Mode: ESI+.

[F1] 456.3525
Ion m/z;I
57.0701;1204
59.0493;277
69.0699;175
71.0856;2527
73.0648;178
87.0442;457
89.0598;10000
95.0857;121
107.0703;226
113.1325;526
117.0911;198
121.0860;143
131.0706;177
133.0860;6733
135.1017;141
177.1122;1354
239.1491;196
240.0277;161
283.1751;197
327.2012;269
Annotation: Ion C22H50NO8+, likely [M+NH4]+ of C22H46O8; structure open. Likely class: Organooxygen compounds. It comes off at 1129 s.
Annotated peaks: 177.1122 C8H17O4+; 133.0860 C6H13O3+; 113.1325 C8H17+; 89.0598 C4H9O2+; 87.0442 C4H7O2+; 71.0856 C5H11+; 57.0701 C4H9+
Ranked candidates for C22H46O8 [M+NH4]+: CCCCCCCCOCCOCCOCCOCCOCCOCCOCCO: 47%; CCCCC(CC)COCCOCCOCCOCCOCCOCCOCCO: 9%; none of these: 44%

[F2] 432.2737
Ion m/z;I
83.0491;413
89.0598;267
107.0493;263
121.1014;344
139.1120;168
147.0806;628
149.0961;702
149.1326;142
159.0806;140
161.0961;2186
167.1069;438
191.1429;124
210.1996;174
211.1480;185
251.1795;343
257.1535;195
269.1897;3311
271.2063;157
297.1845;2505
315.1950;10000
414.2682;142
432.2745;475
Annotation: Ion C25H38NO5+, likely [M+NH4]+ of C25H34O5; structure open. Likely class: Prenol lipids. It comes off at 1131 s.
Annotated peaks: 432.2745 precursor; 315.1950 C20H27O3+; 297.1845 C20H25O2+; 269.1897 C19H25O+; 167.1069 C10H15O2+; 161.0961 C11H13O+; 149.0961 C10H13O+; 147.0806 C10H11O+; 83.0491 C5H7O+

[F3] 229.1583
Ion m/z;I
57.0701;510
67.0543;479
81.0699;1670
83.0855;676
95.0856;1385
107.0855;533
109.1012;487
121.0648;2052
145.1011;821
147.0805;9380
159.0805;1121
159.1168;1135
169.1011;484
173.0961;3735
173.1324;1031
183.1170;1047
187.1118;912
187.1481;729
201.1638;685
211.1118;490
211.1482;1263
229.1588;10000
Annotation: Composition C16H21O+; not identified further. It comes off at 1131 s.
Annotated peaks: 229.1588 precursor; 211.1482 C16H19+ loss of H2O; 201.1638 C15H21+ loss of CO; 187.1481 C14H19+ loss of C2H2O; 187.1118 C13H15O+ loss of C3H6; 183.1170 C14H15+ loss of C2H6O; 173.1324 C13H17+ loss of C3H4O; 173.0961 C12H13O+ loss of C4H8; 169.1011 C13H13+ loss of C3H8O; 159.1168 C12H15+ loss of C4H6O; 159.0805 C11H11O+ loss of C5H10; 147.0805 C10H11O+ loss of C6H10; 145.1011 C11H13+ loss of C5H8O; 121.0648 C8H9O+; 109.1012 C8H13+; 107.0855 C8H11+; 95.0856 C7H11+; 83.0855 C6H11+; 81.0699 C6H9+; 67.0543 C5H7+; 57.0701 C4H9+

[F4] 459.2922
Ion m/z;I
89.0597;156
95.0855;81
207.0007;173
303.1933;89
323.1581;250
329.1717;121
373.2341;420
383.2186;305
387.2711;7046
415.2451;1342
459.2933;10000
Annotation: Ion C22H44NaO8+, likely [M+Na]+ of C22H44O8; structure open. It comes off at 1134 s.
Annotated peaks: 459.2933 precursor; 387.2711 C19H40NaO6+ loss of C3H4O2
Ranked candidates for C22H44O8 [M+Na]+: CCCCCCCCCOCCOCCOCCOCCOCCOCCC(=O)O (in silico): 15%; none of these: 85%

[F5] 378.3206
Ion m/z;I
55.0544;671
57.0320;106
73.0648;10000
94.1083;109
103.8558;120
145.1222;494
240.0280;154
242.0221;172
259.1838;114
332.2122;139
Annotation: Composition C20H44NO5+; not identified further. It comes off at 1140 s.
Annotated peaks: 145.1222 C8H17O2+; 73.0648 C4H9O+; 55.0544 C4H7+
Ranked candidates: 1,6,11,16,21-pentaoxacyclopentacosane, C1CCOCCCCOCCCCOCCCCOCCCCOC1 as [M+NH4]+: 49%; 4-[4-[4-[4-(4-aminobutoxy)butoxy]butoxy]butoxy]butan-1-ol, NCCCCOCCCCOCCCCOCCCCOCCCCO as [M+H]+: 6%; none of these: 45%

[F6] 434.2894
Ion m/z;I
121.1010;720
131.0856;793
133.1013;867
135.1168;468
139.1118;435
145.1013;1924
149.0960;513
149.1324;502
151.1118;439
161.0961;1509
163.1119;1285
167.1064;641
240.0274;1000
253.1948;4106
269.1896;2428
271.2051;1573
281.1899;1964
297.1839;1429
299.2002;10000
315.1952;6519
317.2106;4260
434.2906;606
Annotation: Ion C25H40NO5+, likely [M+NH4]+ of C25H36O5; structure open. Likely class: Prenol lipids. It comes off at 1141 s.
Annotated peaks: 434.2906 precursor; 317.2106 C20H29O3+; 315.1952 C20H27O3+; 299.2002 C20H27O2+; 271.2051 C19H27O+; 269.1896 C19H25O+; 253.1948 C19H25+; 167.1064 C10H15O2+; 163.1119 C11H15O+; 161.0961 C11H13O+; 151.1118 C10H15O+; 149.1324 C11H17+; 149.0960 C10H13O+; 145.1013 C11H13+; 139.1118 C9H15O+; 135.1168 C10H15+; 133.1013 C10H13+; 131.0856 C10H11+; 121.1010 C9H13+

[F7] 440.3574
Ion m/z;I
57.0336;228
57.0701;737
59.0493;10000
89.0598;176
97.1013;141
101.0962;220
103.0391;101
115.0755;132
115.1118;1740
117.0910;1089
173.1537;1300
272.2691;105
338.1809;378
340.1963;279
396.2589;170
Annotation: Ion C22H50NO7+, likely [M+NH4]+ of C22H46O7; structure open. Likely class: Organooxygen compounds. It comes off at 1145 s.
Annotated peaks: 173.1537 C10H21O2+; 117.0910 C6H13O2+; 115.1118 C7H15O+; 59.0493 C3H7O+; 57.0701 C4H9+
Ranked candidates for C22H46O7 [M+NH4]+: CCCCOCC(C)OCC(C)OCC(C)OCC(C)OCC(C)OCC(C)O: 44%; CCCCOC(C)COC(C)COC(C)COC(C)COC(C)COC(C)CO: 14%; CC(C)COC(C)COC(C)COC(C)COC(C)COC(C)COC(C)CO: 5%; none of these: 37%

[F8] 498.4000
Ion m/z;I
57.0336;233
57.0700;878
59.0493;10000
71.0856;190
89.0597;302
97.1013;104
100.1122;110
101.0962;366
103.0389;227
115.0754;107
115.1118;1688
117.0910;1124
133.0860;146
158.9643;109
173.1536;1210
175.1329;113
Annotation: Ion C25H56NO8+, likely [M+NH4]+ of C25H52O8; structure open. Likely class: Organooxygen compounds. It comes off at 1162 s.
Annotated peaks: 173.1536 C10H21O2+; 117.0910 C6H13O2+; 115.1118 C7H15O+; 59.0493 C3H7O+; 57.0700 C4H9+
Ranked candidates for C25H52O8 [M+NH4]+: CCCCOCC(C)OCC(C)OCC(C)OCC(C)OCC(C)OCC(C)OCC(C)O: 36%; CCCCOC(C)COC(C)COC(C)COC(C)COC(C)COC(C)COC(C)CO: 7%; CCC(C)OCC(C)OCC(C)OCC(C)OCC(C)OCC(C)OCC(C)OCC(C)O: 5%; CC(C)COC(C)COC(C)COC(C)COC(C)COC(C)COC(C)COC(C)CO: 4%; none of these: 48%

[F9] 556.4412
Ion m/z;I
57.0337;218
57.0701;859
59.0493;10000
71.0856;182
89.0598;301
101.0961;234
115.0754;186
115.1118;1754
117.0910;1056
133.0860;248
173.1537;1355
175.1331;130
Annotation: Ion C28H62NO9+, likely [M+NH4]+ of C28H58O9; structure open. Likely class: Organooxygen compounds. It comes off at 1181 s.
Annotated peaks: 173.1537 C10H21O2+; 117.0910 C6H13O2+; 115.1118 C7H15O+; 59.0493 C3H7O+; 57.0701 C4H9+
Ranked candidates for C28H58O9 [M+NH4]+: CCCCOCC(C)OCC(C)OCC(C)OCC(C)OCC(C)OCC(C)OCC(C)OCC(C)O: 49%; CCCCOC(C)COC(C)COC(C)COC(C)COC(C)COC(C)COC(C)COC(C)CO: 8%; none of these: 43%

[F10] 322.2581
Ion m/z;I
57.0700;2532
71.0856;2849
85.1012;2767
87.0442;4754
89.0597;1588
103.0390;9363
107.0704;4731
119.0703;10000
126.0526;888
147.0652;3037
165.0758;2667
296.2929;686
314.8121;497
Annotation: Ion C16H36NO5+, likely [M+NH4]+ of C16H32O5; structure open. It comes off at 1181 s.
Annotated peaks: 165.0758 C6H13O5+; 147.0652 C6H11O4+; 119.0703 C5H11O3+; 107.0704 C4H11O3+; 103.0390 C4H7O3+; 89.0597 C4H9O2+; 87.0442 C4H7O2+; 85.1012 C6H13+; 71.0856 C5H11+; 57.0700 C4H9+
Ranked candidates for C16H32O5 [M+NH4]+: 2-[2-(2-decoxyethoxy)ethoxy]acetic acid, CCCCCCCCCCOCCOCCOCC(=O)O (in silico): 13%; none of these: 87%

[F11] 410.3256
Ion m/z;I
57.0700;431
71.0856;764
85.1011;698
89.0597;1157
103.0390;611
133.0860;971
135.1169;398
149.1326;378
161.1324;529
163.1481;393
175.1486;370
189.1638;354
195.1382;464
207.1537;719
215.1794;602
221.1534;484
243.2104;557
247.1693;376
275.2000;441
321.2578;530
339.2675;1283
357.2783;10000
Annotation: [M+NH4]+ of C24H40O4: Hyodeoxycholic acid, CC(CCC(=O)O)C1CCC2C3CC(O)C4CC(O)CCC4(C)C3CCC12C, or an isomer much like it. Likely class: Steroids and steroid derivatives. It comes off at 1191 s.
Annotated peaks: 357.2783 C24H37O2+ loss of 2 H2O + NH3; 339.2675 C24H35O+ loss of H9NO3; 321.2578 C24H33+ loss of H11NO4; 221.1534 C14H21O2+; 215.1794 C16H23+; 195.1382 C12H19O2+; 161.1324 C12H17+; 103.0390 C4H7O3+; 85.1011 C6H13+; 71.0856 C5H11+; 57.0700 C4H9+
Ranked candidates for C24H40O4 [M+NH4]+: Hyodeoxycholic acid, CC(CCC(=O)O)C1CCC2C3CC(O)C4CC(O)CCC4(C)C3CCC12C: 42%; CC(CCC(=O)O)C1CCC2C3CCC4CC(O)CCC4(C)C3C(O)CC12C: 8%; 1beta,3alpha-Dihydroxy-5beta-cholan-24-oic Acid, CC(CCC(=O)O)C1CCC2C3CCC4CC(O)CC(O)C4(C)C3CCC12C: 7%; 11beta,12beta-Dihydroxy-5beta-cholan-24-oic Acid, CC(CCC(=O)O)C1CCC2C3CCC4CCCCC4(C)C3C(O)C(O)C12C: 6%; ChenoDeoxyCholic acid, CC(CCC(=O)O)C1CCC2C3C(O)CC4CC(O)CCC4(C)C3CCC12C: 6%; none of these: 31%

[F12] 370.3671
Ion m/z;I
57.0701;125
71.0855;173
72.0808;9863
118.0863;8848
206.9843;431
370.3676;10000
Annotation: Composition C23H48NO2+; not identified further. It comes off at 1200 s.
Annotated peaks: 370.3676 precursor; 118.0863 C5H12NO2+; 72.0808 C4H10N+

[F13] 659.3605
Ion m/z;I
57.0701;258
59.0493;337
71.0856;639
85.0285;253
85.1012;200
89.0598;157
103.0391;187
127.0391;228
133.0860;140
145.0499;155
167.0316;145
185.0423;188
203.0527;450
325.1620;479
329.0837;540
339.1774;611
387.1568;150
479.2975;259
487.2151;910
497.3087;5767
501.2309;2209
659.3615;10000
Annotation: Ion C31H56NaO13+, likely [M+Na]+ of C31H56O13; structure open. Likely class: Saccharolipids. It comes off at 1200 s.
Annotated peaks: 659.3615 precursor; 501.2309 C22H38NaO11+; 497.3087 C25H46NaO8+; 487.2151 C21H36NaO11+; 479.2975 C25H44NaO7+; 339.1774 C16H28NaO6+; 329.0837 C12H18NaO9+; 325.1620 C15H26NaO6+; 203.0527 C6H12NaO6+; 85.0285 C4H5O2+; 71.0856 C5H11+; 59.0493 C3H7O+; 57.0701 C4H9+

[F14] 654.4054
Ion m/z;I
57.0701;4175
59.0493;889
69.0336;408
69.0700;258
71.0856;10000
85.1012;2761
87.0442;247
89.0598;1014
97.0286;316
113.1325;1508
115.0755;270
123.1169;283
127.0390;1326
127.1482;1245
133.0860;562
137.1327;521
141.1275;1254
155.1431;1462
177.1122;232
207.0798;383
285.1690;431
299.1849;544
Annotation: Ion C31H60NO13+, likely [M+NH4]+ of C31H56O13; structure open. Likely class: Saccharolipids. It comes off at 1201 s.
Annotated peaks: 299.1849 C16H27O5+; 285.1690 C15H25O5+; 155.1431 C10H19O+; 141.1275 C9H17O+; 137.1327 C10H17+; 133.0860 C6H13O3+; 127.1482 C9H19+; 127.0390 C6H7O3+; 113.1325 C8H17+; 89.0598 C4H9O2+; 85.1012 C6H13+; 71.0856 C5H11+; 69.0336 C4H5O+; 59.0493 C3H7O+; 57.0701 C4H9+

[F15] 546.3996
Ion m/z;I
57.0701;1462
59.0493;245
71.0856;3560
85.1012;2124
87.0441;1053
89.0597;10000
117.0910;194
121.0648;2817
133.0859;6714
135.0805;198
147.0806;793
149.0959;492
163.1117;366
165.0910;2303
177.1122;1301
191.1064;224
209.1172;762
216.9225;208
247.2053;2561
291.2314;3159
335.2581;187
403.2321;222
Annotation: Ion C29H56NO8+, likely [M+NH4]+ of C29H52O8; structure open. It comes off at 1218 s.
Annotated peaks: 291.2314 C19H31O2+; 247.2053 C17H27O+; 209.1172 C12H17O3+; 165.0910 C10H13O2+; 149.0959 C10H13O+; 147.0806 C10H11O+; 121.0648 C8H9O+; 87.0441 C4H7O2+; 85.1012 C6H13+; 71.0856 C5H11+; 57.0701 C4H9+
Ranked candidates for C29H52O8 [M+NH4]+: CCCCCCCCCc1ccc(OCCOCCOCCOCCOCCOCCOCCO)cc1: 49%; CCCCCCC(C)(C)c1ccc(OCCOCCOCCOCCOCCOCCOCCO)cc1: 6%; CCC(C)CCC(CC)c1ccc(OCCOCCOCCOCCOCCOCCOCCO)cc1: 5%; CC(C)CCCCCCc1ccc(OCCOCCOCCOCCOCCOCCOCCO)cc1: 3%; none of these: 37%

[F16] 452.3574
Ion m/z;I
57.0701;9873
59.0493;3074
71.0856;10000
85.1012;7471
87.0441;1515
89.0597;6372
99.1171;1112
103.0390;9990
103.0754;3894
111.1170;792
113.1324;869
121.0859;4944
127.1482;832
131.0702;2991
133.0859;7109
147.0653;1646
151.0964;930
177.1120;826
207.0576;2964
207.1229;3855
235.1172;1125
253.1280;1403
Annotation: Ion C23H50NO7+, likely [M+NH4]+ of C23H46O7; structure open. Likely class: Carboxylic acids and derivatives. It comes off at 1236 s.
Annotated peaks: 253.1280 C10H21O7+; 235.1172 C10H19O6+; 207.1229 C9H19O5+; 177.1120 C8H17O4+; 151.0964 C6H15O4+; 147.0653 C6H11O4+; 133.0859 C6H13O3+; 131.0702 C6H11O3+; 127.1482 C9H19+; 121.0859 C5H13O3+; 113.1324 C8H17+; 111.1170 C8H15+; 103.0754 C5H11O2+; 103.0390 C4H7O3+; 99.1171 C7H15+; 89.0597 C4H9O2+; 87.0441 C4H7O2+; 85.1012 C6H13+; 71.0856 C5H11+; 59.0493 C3H7O+; 57.0701 C4H9+
Ranked candidates for C23H46O7 [M+NH4]+: CCCCCCCCCCCCCOCCOCCOCCOCCOCC(=O)O: 30%; CCCCCCCCCCCCCOC(=O)COCCOCCOCCOCCO: 18%; none of these: 52%

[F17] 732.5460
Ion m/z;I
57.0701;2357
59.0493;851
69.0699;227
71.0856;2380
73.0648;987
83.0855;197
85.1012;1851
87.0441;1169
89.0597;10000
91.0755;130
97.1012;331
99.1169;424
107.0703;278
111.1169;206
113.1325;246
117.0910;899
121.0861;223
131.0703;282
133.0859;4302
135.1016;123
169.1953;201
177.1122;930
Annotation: Ion C36H78NO13+, likely [M+NH4]+ of C36H74O13; structure open. Likely class: Organooxygen compounds. It comes off at 1239 s.
Annotated peaks: 177.1122 C8H17O4+; 133.0859 C6H13O3+; 117.0910 C6H13O2+; 99.1169 C7H15+; 89.0597 C4H9O2+; 87.0441 C4H7O2+; 85.1012 C6H13+; 73.0648 C4H9O+; 71.0856 C5H11+; 59.0493 C3H7O+; 57.0701 C4H9+
Ranked candidates for C36H74O13 [M+NH4]+: CCCCCCCCCCCCOCCOCCOCCOCCOCCOCCOCCOCCOCCOCCOCCOCCO: 46%; none of these: 54%

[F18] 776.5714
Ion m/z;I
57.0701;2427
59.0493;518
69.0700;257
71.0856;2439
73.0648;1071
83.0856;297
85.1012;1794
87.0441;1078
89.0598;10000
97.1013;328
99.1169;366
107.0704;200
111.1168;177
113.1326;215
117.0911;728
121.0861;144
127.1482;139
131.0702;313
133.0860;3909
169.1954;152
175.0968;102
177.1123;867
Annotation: Ion C38H82NO14+, likely [M+NH4]+ of C38H78O14; structure open. Likely class: Organooxygen compounds. It comes off at 1240 s.
Annotated peaks: 177.1123 C8H17O4+; 133.0860 C6H13O3+; 117.0911 C6H13O2+; 89.0598 C4H9O2+; 87.0441 C4H7O2+; 85.1012 C6H13+; 73.0648 C4H9O+; 71.0856 C5H11+; 59.0493 C3H7O+; 57.0701 C4H9+
Ranked candidates for C38H78O14 [M+NH4]+: CCCCCCCCCCCCOCCOCCOCCOCCOCCOCCOCCOCCOCCOCCOCCOCCOCCO: 47%; none of these: 53%

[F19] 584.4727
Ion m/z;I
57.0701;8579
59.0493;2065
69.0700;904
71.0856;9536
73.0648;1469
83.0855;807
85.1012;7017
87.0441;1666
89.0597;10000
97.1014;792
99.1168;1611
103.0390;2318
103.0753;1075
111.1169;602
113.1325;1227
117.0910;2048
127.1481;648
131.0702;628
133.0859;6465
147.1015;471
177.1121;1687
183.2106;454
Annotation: Ion C30H66NO9+, likely [M+NH4]+ of C30H62O9; structure open. Likely class: Organooxygen compounds. It comes off at 1245 s.
Annotated peaks: 183.2106 C13H27+; 177.1121 C8H17O4+; 147.1015 C7H15O3+; 133.0859 C6H13O3+; 131.0702 C6H11O3+; 127.1481 C9H19+; 117.0910 C6H13O2+; 113.1325 C8H17+; 111.1169 C8H15+; 103.0753 C5H11O2+; 103.0390 C4H7O3+; 99.1168 C7H15+; 97.1014 C7H13+; 89.0597 C4H9O2+; 87.0441 C4H7O2+; 85.1012 C6H13+; 83.0855 C6H11+; 73.0648 C4H9O+; 71.0856 C5H11+; 69.0700 C5H9+; 59.0493 C3H7O+; 57.0701 C4H9+
Ranked candidates for C30H62O9 [M+NH4]+: CCCCCCCCCCCCCCOCCOCCOCCOCCOCCOCCOCCOCCO: 50%; none of these: 50%

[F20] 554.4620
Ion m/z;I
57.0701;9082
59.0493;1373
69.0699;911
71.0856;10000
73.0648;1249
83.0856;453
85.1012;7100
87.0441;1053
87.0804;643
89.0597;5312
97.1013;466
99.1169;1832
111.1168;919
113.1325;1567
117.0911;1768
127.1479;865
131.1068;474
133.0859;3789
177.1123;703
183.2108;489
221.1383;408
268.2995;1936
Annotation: Ion C29H64NO8+, likely [M+NH4]+ of C29H60O8; structure open. Likely class: Organooxygen compounds. It comes off at 1258 s.
Annotated peaks: 268.2995 C18H38N+; 183.2108 C13H27+; 131.1068 C7H15O2+; 127.1479 C9H19+; 117.0911 C6H13O2+; 113.1325 C8H17+; 111.1168 C8H15+; 99.1169 C7H15+; 97.1013 C7H13+; 87.0804 C5H11O+; 87.0441 C4H7O2+; 85.1012 C6H13+; 83.0856 C6H11+; 73.0648 C4H9O+; 71.0856 C5H11+; 69.0699 C5H9+; 59.0493 C3H7O+; 57.0701 C4H9+
Ranked candidates for C29H60O8 [M+NH4]+: CCCCCCCCCCCCOCC(C)OCC(C)OCC(C)OCCOCCOCCOCCO: 24%; CCCCCCCCCCCCCOCC(C)OCC(C)OCCOCCOCCOCCOCCO: 8%; CCCCCCCCCCCCCCOCC(C)OCCOCCOCCOCCOCCOCCO: 6%; CCCCCCCCCCCCCCCOCCOCCOCCOCCOCCOCCOCCO: 6%; CCCCCCCCCCCOCC(C)OCC(C)OCC(C)OCC(C)OCCOCCOCCO (in silico): 4%; none of these: 52%

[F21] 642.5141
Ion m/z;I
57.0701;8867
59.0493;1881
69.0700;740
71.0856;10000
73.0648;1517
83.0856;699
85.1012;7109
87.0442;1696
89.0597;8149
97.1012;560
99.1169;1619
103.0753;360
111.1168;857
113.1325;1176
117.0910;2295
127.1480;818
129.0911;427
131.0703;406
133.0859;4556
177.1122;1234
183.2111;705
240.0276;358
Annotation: Ion C33H72NO10+, likely [M+NH4]+ of C33H68O10; structure open. Likely class: Organooxygen compounds. It comes off at 1262 s.
Annotated peaks: 183.2111 C13H27+; 177.1122 C8H17O4+; 133.0859 C6H13O3+; 131.0703 C6H11O3+; 129.0911 C7H13O2+; 127.1480 C9H19+; 117.0910 C6H13O2+; 113.1325 C8H17+; 111.1168 C8H15+; 99.1169 C7H15+; 97.1012 C7H13+; 89.0597 C4H9O2+; 87.0442 C4H7O2+; 85.1012 C6H13+; 83.0856 C6H11+; 73.0648 C4H9O+; 71.0856 C5H11+; 69.0700 C5H9+; 59.0493 C3H7O+; 57.0701 C4H9+
Ranked candidates for C33H68O10 [M+NH4]+: CCCCCCCCCCCCCCCOCCOCCOCCOCCOCCOCCOCCOCCOCCO: 30%; none of these: 70%

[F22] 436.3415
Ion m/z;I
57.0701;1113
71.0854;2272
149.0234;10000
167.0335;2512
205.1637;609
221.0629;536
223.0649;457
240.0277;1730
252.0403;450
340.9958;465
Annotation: Ion C26H46NO4+, likely [M+NH4]+ of C26H42O4; structure open. Likely class: Benzene and substituted derivatives. It comes off at 1336 s.
Annotated peaks: 167.0335 C8H7O4+; 149.0234 C8H5O3+; 71.0854 C5H11+; 57.0701 C4H9+
Ranked candidates for C26H42O4 [M+NH4]+: Dinonyl phthalate, CCCCCCCCCOC(=O)c1ccccc1C(=O)OCCCCCCCCC: 11%; Octyl decyl phthalate, CCCCCCCCCCOC(=O)c1ccccc1C(=O)OCCCCCCCC: 5%; 1-O-heptyl 2-O-undecyl benzene-1,2-dicarboxylate, CCCCCCCCCCCOC(=O)c1ccccc1C(=O)OCCCCCCC: 4%; bis(2-ethylheptyl) benzene-1,2-dicarboxylate, CCCCCC(CC)COC(=O)c1ccccc1C(=O)OCC(CC)CCCCC: 3%; none of these: 77%

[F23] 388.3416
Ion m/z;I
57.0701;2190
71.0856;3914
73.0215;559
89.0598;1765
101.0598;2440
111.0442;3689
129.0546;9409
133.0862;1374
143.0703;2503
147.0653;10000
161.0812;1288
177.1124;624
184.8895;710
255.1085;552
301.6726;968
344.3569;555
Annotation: [M+NH4]+ of C22H42O4: Di(2-ethylhexyl) adipate, CCCCC(CC)COC(=O)CCCCC(=O)OCC(CC)CCCC. It comes off at 1340 s.
Annotated peaks: 161.0812 C7H13O4+; 147.0653 C6H11O4+; 143.0703 C7H11O3+; 129.0546 C6H9O3+; 111.0442 C6H7O2+; 101.0598 C5H9O2+; 71.0856 C5H11+; 57.0701 C4H9+ (*CCCC)
Ranked candidates for C22H42O4 [M+NH4]+: Di(2-ethylhexyl) adipate, CCCCC(CC)COC(=O)CCCCC(=O)OCC(CC)CCCC: 91%; none of these: 9%

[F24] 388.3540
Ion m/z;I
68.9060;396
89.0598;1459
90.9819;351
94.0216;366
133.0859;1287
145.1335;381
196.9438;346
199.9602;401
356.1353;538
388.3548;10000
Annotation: Unassigned. It comes off at 1438 s.

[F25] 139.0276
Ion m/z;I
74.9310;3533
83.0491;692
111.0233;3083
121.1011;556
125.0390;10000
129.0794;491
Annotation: Not annotated. It comes off at 1504 s.

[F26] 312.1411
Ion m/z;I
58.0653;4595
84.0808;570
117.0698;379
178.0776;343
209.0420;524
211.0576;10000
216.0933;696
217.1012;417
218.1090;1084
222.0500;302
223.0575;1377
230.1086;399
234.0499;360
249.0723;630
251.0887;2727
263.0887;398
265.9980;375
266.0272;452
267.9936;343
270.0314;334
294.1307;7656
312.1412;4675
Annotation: Ion C19H22NOS+, likely [M+H]+ of C19H21NOS; structure open. It comes off at 1743 s.
Annotated peaks: 312.1412 precursor; 294.1307 C19H20NS+ loss of H2O; 251.0887 C17H15S+ loss of C2H7NO; 249.0723 C17H13S+ loss of C2H9NO; 223.0575 C15H11S+ loss of C4H11NO; 218.1090 C17H14+•; 217.1012 C17H13+ loss of C2H9NOS; 211.0576 C14H11S+; 209.0420 C14H9S+; 84.0808 C5H10N+; 58.0653 C3H8N+

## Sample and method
MS platform: Q Exactive HF
Preparation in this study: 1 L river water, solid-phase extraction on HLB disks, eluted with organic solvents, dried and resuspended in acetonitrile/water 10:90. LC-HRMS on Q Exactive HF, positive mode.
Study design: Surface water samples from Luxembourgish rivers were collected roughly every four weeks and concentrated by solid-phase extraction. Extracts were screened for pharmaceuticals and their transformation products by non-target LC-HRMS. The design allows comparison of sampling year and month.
Material: river surface water
Method: LC-HRMS Q Exactive HF, positive mode
Setting: river, Luxembourg monitoring
Extract: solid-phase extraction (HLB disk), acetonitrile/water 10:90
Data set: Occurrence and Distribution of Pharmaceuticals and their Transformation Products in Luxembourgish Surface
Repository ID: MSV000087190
